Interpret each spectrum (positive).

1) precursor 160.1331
{"mzs": [160.133, 101.060, 60.081, 55.055, 83.049, 59.050], "intensities": [100, 54, 33, 13, 8, 2], "ion": ["precursor", "C5H9O2+", "C3H10N+", "C4H7+", "C5H7O+", ""]}
Assignment: The ion is C8H18NO2+. (p = 1.00). RT = 17 s

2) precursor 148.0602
{"mzs": [84.044, 102.055, 130.050, 84.081, 130.086, 102.091, 71.049, 87.044, 101.079, 148.060], "intensities": [100, 30, 20, 17, 9, 7, 6, 5, 5, 5], "ion": ["C4H6NO+", "C4H8NO2+", "C5H8NO3+", "", "", "", "", "", "", "precursor"]}
Assignment: [M+H]+ of C5H9NO4. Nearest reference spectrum glutamic acid, NC(CCC(=O)O)C(=O)O; the fit is partial, so an isomer is as likely. Class: Organic acids and derivatives > Carboxylic acids and derivatives. RT = 18 s

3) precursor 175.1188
{"mzs": [70.065, 116.071, 175.119, 60.056, 128.107, 130.097, 112.076, 98.060, 158.093, 158.081], "intensities": [100, 60, 57, 54, 25, 22, 16, 15, 15, 12], "ion": ["C4H8N+", "C5H10NO2+", "precursor", "", "", "C5H12N3O+", "", "C5H8NO+", "C6H12N3O2+", ""]}
Assignment: Tentative: Arginine (C6H14N4O2, [M+H]+), N=C(N)NCCCC(N)C(=O)O, or a close isomer. Belongs to Carboxylic acids and derivatives. RT = 19 s

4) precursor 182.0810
{"mzs": [136.076, 96.044, 87.044, 182.080, 123.044, 165.054, 119.049, 147.044, 91.054, 116.070], "intensities": [100, 63, 58, 47, 38, 35, 26, 18, 9, 8], "ion": ["C8H10NO+", "", "", "precursor", "C7H7O2+", "C9H9O3+", "C8H7O+", "C9H7O2+", "C7H7+", ""]}
Assignment: C9H11NO3, [M+H]+: Tyrosine or an isomer (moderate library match). NC(Cc1ccc(O)cc1)C(=O)O. Class: Organic acids and derivatives > Carboxylic acids and derivatives. RT = 21 s

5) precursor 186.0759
{"mzs": [138.055, 186.075, 140.107, 70.065, 140.070, 144.065, 158.081, 126.055, 114.066, 128.070], "intensities": [100, 75, 62, 42, 37, 35, 32, 30, 28, 27], "ion": ["C7H8NO2+", "precursor", "", "C4H8N+", "C7H10NO2+", "C6H10NO3+", "C7H12NO3+", "C6H8NO2+", "", "C6H10NO2+"]}
Assignment: The ion is C8H12NO4+. (p = 1.00). RT = 21 s

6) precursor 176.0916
{"mzs": [84.044, 130.086, 130.050, 176.092, 70.065, 116.071, 130.123, 56.050, 131.034, 60.056], "intensities": [100, 46, 40, 14, 11, 8, 7, 7, 6, 6], "ion": ["C4H6NO+", "C6H12NO2+", "C5H8NO3+", "precursor", "C4H8N+", "C5H10NO2+", "", "C3H6N+", "C5H7O4+", ""]}
Assignment: Ion C7H14NO4+, likely [M+H]+ of C7H13NO4; structure open. Likely class: Carboxylic acids and derivatives. (p = 0.96). RT = 21 s

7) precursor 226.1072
{"mzs": [226.106, 96.044, 84.081, 110.071, 85.065, 180.101, 156.077, 130.086, 209.127, 208.095], "intensities": [100, 52, 37, 31, 27, 23, 21, 12, 8, 8], "ion": ["precursor", "C5H6NO+", "C5H10N+", "", "C5H9O+", "", "", "C6H12NO2+", "", ""]}
Assignment: The ion is C11H16NO4+. (p = 0.99). RT = 22 s

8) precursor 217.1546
{"mzs": [84.081, 129.102, 130.086, 217.155, 147.113, 70.065, 116.070, 200.128, 158.081, 154.123], "intensities": [100, 83, 51, 32, 27, 16, 13, 13, 11, 10], "ion": ["C5H10N+", "C6H13N2O+", "C6H12NO2+", "precursor", "C6H15N2O2+", "C4H8N+", "C5H10NO2+", "C10H18NO3+", "", "C9H16NO+"]}
Assignment: Neutral formula C10H20N2O3 ([M+H]+); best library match Lys-C4:0, SMILES CCCC(=O)NC(CCCCN)C(=O)O. Alternative with the same formula: C4:0 N-Acyl Lysine (CCCC(=O)NCCCCC(N)C(=O)O). RT = 23 s

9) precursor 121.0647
{"mzs": [121.065, 93.070, 103.054, 91.054, 95.049, 53.039, 112.039, 93.045, 104.058, 94.073], "intensities": [100, 45, 41, 34, 8, 4, 3, 3, 3, 2], "ion": ["precursor", "C7H9+", "C8H7+", "C7H7+", "C6H7O+", "C4H5+", "", "", "", ""]}
Assignment: The ion is C8H9O+. (p = 1.00). RT = 24 s

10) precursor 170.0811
{"mzs": [170.081, 84.044, 124.076, 96.081, 142.086, 109.076, 126.055, 152.071, 99.055, 96.068], "intensities": [100, 99, 39, 38, 24, 14, 11, 11, 9, 8], "ion": ["precursor", "C4H6NO+", "C7H10NO+", "C6H10N+", "C7H12NO2+", "", "C6H8NO2+", "C8H10NO2+", "", ""]}
Assignment: The ion is C8H12NO3+. (p = 1.00). RT = 24 s

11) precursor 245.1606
{"mzs": [245.163, 158.092, 186.112, 175.119, 70.065, 84.081, 116.071, 115.087, 228.134, 200.128], "intensities": [100, 39, 36, 33, 31, 25, 24, 20, 20, 20], "ion": ["precursor", "C6H12N3O2+", "C9H16NO3+", "C6H15N4O2+", "C4H8N+", "", "C5H10NO2+", "C5H11N2O+", "C10H18N3O3+", ""]}
Assignment: Level 3: C10H20N4O3 | [M+H]+ | C4:0 N-Acyl Arginine or isomer | CCCC(=O)NC(CCCN=C(N)N)C(=O)O. RT = 24 s

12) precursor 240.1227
{"mzs": [240.124, 140.034, 110.060, 84.081, 109.076, 85.065, 194.081, 194.117, 101.060, 176.107], "intensities": [100, 91, 54, 28, 26, 24, 22, 21, 19, 12], "ion": ["precursor", "C6H6NO3+", "C6H8NO+", "C5H10N+", "", "C5H9O+", "C10H12NO3+", "C11H16NO2+", "C5H9O2+", "C11H14NO+"]}
Assignment: The ion is C12H18NO4+. (p = 0.93). RT = 25 s

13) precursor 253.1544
{"mzs": [253.155, 123.092, 84.081, 85.065, 207.149, 130.086, 153.055, 149.060, 195.065, 60.081], "intensities": [100, 37, 37, 28, 21, 18, 18, 14, 13, 12], "ion": ["precursor", "C7H11N2+", "C5H10N+", "C5H9O+", "C12H19N2O+", "C6H12NO2+", "C8H9O3+", "C9H9O2+", "", "C3H10N+"]}
Assignment: The ion is C13H21N2O3+. (p = 0.95). RT = 26 s.
Chance of each structure for C13H20N2O3 [M+H]+: NCCCCNC(Cc1ccc(O)cc1)C(=O)O: 0.26; not listed: 0.74

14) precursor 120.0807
{"mzs": [120.081, 103.054, 93.070, 91.054, 104.057], "intensities": [100, 35, 11, 4, 1], "ion": ["precursor", "C8H7+", "C7H9+", "C7H7+", ""]}
Assignment: The ion is C8H10N+. May be an in-source fragment. (p = 1.00). RT = 29 s

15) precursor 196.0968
{"mzs": [196.096, 96.044, 178.086, 97.076, 152.071, 59.050, 137.060, 150.091, 70.065, 154.050], "intensities": [100, 75, 12, 7, 7, 5, 4, 4, 3, 3], "ion": ["precursor", "C5H6NO+", "C10H12NO2+", "", "C8H10NO2+", "C3H7O+", "C8H9O2+", "C9H12NO+", "C4H8N+", ""]}
Assignment: The ion is C10H14NO3+. (p = 1.00). RT = 33 s

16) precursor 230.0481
{"mzs": [184.043, 230.048, 126.055, 158.027, 115.021, 156.048, 138.037, 140.071, 70.065, 202.053], "intensities": [100, 70, 17, 10, 8, 7, 7, 6, 5, 5], "ion": ["C8H10NO2S+", "precursor", "C6H8NO2+", "C6H8NO2S+", "C5H7OS+", "C7H10NOS+", "C7H8NS+", "C7H10NO2+", "C4H8N+", "C8H12NO3S+"]}
Assignment: Ion C9H12NO4S+, likely [M+H]+ of C9H11NO4S; structure open. Likely class: Carboxylic acids and derivatives. (p = 0.77). RT = 33 s.
Chance of each structure for C9H11NO4S [M+H]+: CC1=C(C)C(=O)N(C(CS)C(=O)O)C1=O (in silico): 0.07; CC1=C(O)C(=O)C2(C)SCC(C(=O)O)N12: 0.05; not listed: 0.88

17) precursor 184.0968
{"mzs": [124.076, 184.096, 86.096, 139.087, 166.086, 166.050, 95.049, 142.086, 67.054, 138.055], "intensities": [100, 86, 35, 34, 23, 21, 19, 15, 8, 7], "ion": ["C7H10NO+", "precursor", "C5H12N+", "", "C9H12NO2+", "", "C6H7O+", "C7H12NO2+", "C5H7+", "C7H8NO2+"]}
Assignment: The ion is C9H14NO3+. (p = 0.97). RT = 34 s

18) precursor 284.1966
{"mzs": [266.186, 284.197, 142.098, 248.176, 107.060, 125.071, 124.087, 81.045, 84.081, 95.060], "intensities": [100, 75, 37, 36, 36, 33, 33, 23, 13, 9], "ion": ["C14H24N3O2+", "precursor", "C6H12N3O+", "C14H22N3O+", "C6H7N2+", "C6H9N2O+", "C6H10N3+", "C4H5N2+", "C5H10N+", "C5H7N2+"]}
Assignment: Ion C14H26N3O3+, likely [M+H]+ of C14H25N3O3; structure open. (p = 0.97). RT = 37 s.
Chance of each structure for C14H25N3O3 [M+H]+: CCCCCC(O)CC(=O)NC(CO)Cc1cnc[nH]1 (in silico): 0.07; CCC(O)CCCCC(=O)NC(CO)Cc1cnc[nH]1 (in silico): 0.03; O=C(CCCCCCCO)NC(CO)Cc1cnc[nH]1 (in silico): 0.03; not listed: 0.87

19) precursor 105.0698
{"mzs": [105.070, 79.054, 103.054, 53.039, 95.049, 97.008, 58.066], "intensities": [100, 24, 19, 6, 5, 2, 1], "ion": ["precursor", "C6H7+", "", "C4H5+", "", "", ""]}
Assignment: The ion is C8H9+. (p = 1.00). RT = 41 s

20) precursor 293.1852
{"mzs": [293.186, 130.086, 84.081, 94.065, 275.152, 86.060, 86.096, 70.065, 236.114, 257.138], "intensities": [100, 37, 33, 18, 17, 14, 8, 8, 8, 8], "ion": ["precursor", "C6H12NO2+", "C5H10N+", "C6H8N+", "C16H21NO3+•", "C4H8NO+", "C5H12N+", "C4H8N+", "", ""]}
Assignment: The ion is C16H25N2O3+. Likely class: Carboxylic acids and derivatives. (p = 0.99). RT = 43 s

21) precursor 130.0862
{"mzs": [84.081, 130.086, 84.044, 125.961, 107.950, 71.930, 89.940, 97.008, 72.937, 85.084], "intensities": [100, 39, 34, 10, 8, 6, 5, 5, 3, 3], "ion": ["C5H10N+", "precursor", "C4H6NO+", "", "", "", "", "", "", ""]}
Assignment: Ion C6H12NO2+, likely [M+H]+ of C6H11NO2; structure open. Likely class: Carboxylic acids and derivatives. (p = 0.98). RT = 45 s.
Chance of each structure for C6H11NO2 [M+H]+: Pipecolic acid, O=C(O)C1CCCCN1: 0.24; N-Methyl-L-proline, CN1CCCC1C(=O)O: 0.04; not listed: 0.72

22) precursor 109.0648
{"mzs": [109.065, 53.039, 81.070, 79.054, 87.004, 67.055, 72.937, 81.034, 90.948, 91.054], "intensities": [100, 78, 52, 47, 35, 27, 23, 22, 12, 11], "ion": ["precursor", "C4H5+", "C6H9+", "C6H7+", "", "C5H7+", "", "C5H5O+", "", "C7H7+"]}
Assignment: The ion is C7H9O+. (p = 1.00). RT = 46 s

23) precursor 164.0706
{"mzs": [136.076, 164.070, 108.044, 91.054, 135.081, 146.060, 123.044, 67.055, 69.034, 105.033], "intensities": [100, 44, 28, 10, 6, 6, 5, 5, 4, 4], "ion": ["C8H10NO+", "precursor", "C6H6NO+", "C7H7+", "", "C9H8NO+", "C7H7O2+", "C5H7+", "C4H5O+", "C7H5O+"]}
Assignment: The ion is C9H10NO2+. (p = 0.99). RT = 47 s

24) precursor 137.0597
{"mzs": [137.060, 91.054, 81.070, 122.036, 67.054, 114.971, 94.065, 108.044, 109.065, 108.081], "intensities": [100, 24, 21, 18, 16, 15, 15, 15, 14, 9], "ion": ["precursor", "C7H7+", "C6H9+", "C7H6O2+•", "C5H7+", "", "", "", "C7H9O+", ""]}
Assignment: The ion is C8H9O2+. (p = 1.00). RT = 49 s

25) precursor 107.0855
{"mzs": [91.054, 107.085, 79.054, 105.070, 65.039, 97.008, 67.055, 95.049, 53.039, 92.058], "intensities": [100, 75, 58, 39, 11, 8, 7, 4, 4, 3], "ion": ["C7H7+", "precursor", "C6H7+", "", "C5H5+", "", "C5H7+", "", "C4H5+", ""]}
Assignment: The ion is C8H11+. (p = 1.00). RT = 50 s

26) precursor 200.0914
{"mzs": [154.086, 126.092, 140.047, 74.097, 200.091, 95.049, 100.076, 155.070, 82.065, 182.082], "intensities": [100, 28, 23, 18, 17, 7, 7, 6, 5, 5], "ion": ["C8H12NO2+", "C7H12NO+", "C7H8O3+•", "", "precursor", "C6H7O+", "C5H10NO+", "C8H11O3+", "C5H8N+", "C9H12NO3+"]}
Assignment: The ion is C9H14NO4+. (p = 1.00). RT = 56 s.
Chance of each structure for C9H13NO4 [M+H]+: 1-(2-oxopropanoyl)piperidine-2-carboxylic acid, CC(=O)C(=O)N1CCCCC1C(=O)O: 0.23; 1-(2-oxobutanoyl)pyrrolidine-2-carboxylic acid, CCC(=O)C(=O)N1CCCC1C(=O)O: 0.06; not listed: 0.71

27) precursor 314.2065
{"mzs": [314.207, 110.071, 268.202, 156.077, 95.060, 84.081, 86.096, 83.060, 206.908, 71.086], "intensities": [100, 66, 33, 15, 7, 6, 6, 4, 4, 3], "ion": ["precursor", "C5H8N3+", "C14H26N3O2+", "C6H10N3O2+", "C5H7N2+", "C5H10N+", "C5H12N+", "C4H7N2+", "", "C5H11+"]}
Assignment: The ion is C15H28N3O4+. (p = 0.99). RT = 58 s

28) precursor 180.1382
{"mzs": [180.138, 136.112, 124.050, 134.096, 135.080, 121.065, 69.034, 142.061, 105.070, 150.181], "intensities": [100, 14, 10, 5, 5, 4, 3, 3, 2, 2], "ion": ["precursor", "C9H14N+", "", "C9H12N+", "C9H11O+", "C8H9O+", "C4H5O+", "", "C8H9+", ""]}
Assignment: The ion is C11H18NO+. (p = 0.99). RT = 60 s

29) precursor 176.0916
{"mzs": [84.044, 158.081, 102.055, 105.070, 149.060, 130.086, 85.029], "intensities": [100, 32, 27, 4, 4, 4, 3], "ion": ["C4H6NO+", "C7H12NO3+", "C4H8NO2+", "", "", "", ""]}
Assignment: Ion C7H14NO4+, likely [M+H]+ of C7H13NO4; structure open. Likely class: Carboxylic acids and derivatives. (p = 0.97). RT = 60 s.
Chance of each structure for C7H13NO4 [M+H]+: 4-amino-5-ethoxy-5-oxopentanoic acid, CCOC(=O)C(N)CCC(=O)O: 0.46; Poly(gamma-ethyl L-glutamate), CCOC(=O)CCC(N)C(=O)O: 0.08; ethyl (3R,5R)-5-hydroxyoxazinane-3-carboxylate, CCOC(=O)C1CC(O)CON1: 0.06; not listed: 0.40

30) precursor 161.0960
{"mzs": [161.096, 105.070, 133.101, 146.073, 84.960, 84.045, 101.060, 91.054, 119.086, 60.081], "intensities": [100, 54, 23, 12, 10, 6, 6, 5, 5, 5], "ion": ["precursor", "C8H9+", "C10H13+", "C10H10O+•", "", "", "", "C7H7+", "C9H11+", ""]}
Assignment: The ion is C11H13O+. (p = 1.00). RT = 64 s

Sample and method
Species: Homo sapiens
MS platform: Q Exactive
Study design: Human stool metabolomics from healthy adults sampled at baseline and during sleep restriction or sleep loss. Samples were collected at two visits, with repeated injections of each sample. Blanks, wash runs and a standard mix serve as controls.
Extract: ethanol-water (9:1)
Time: visit 2
Material: stool
Treatment: baseline (normal sleep)
Method: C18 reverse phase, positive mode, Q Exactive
Project: ONR Primary - Stool
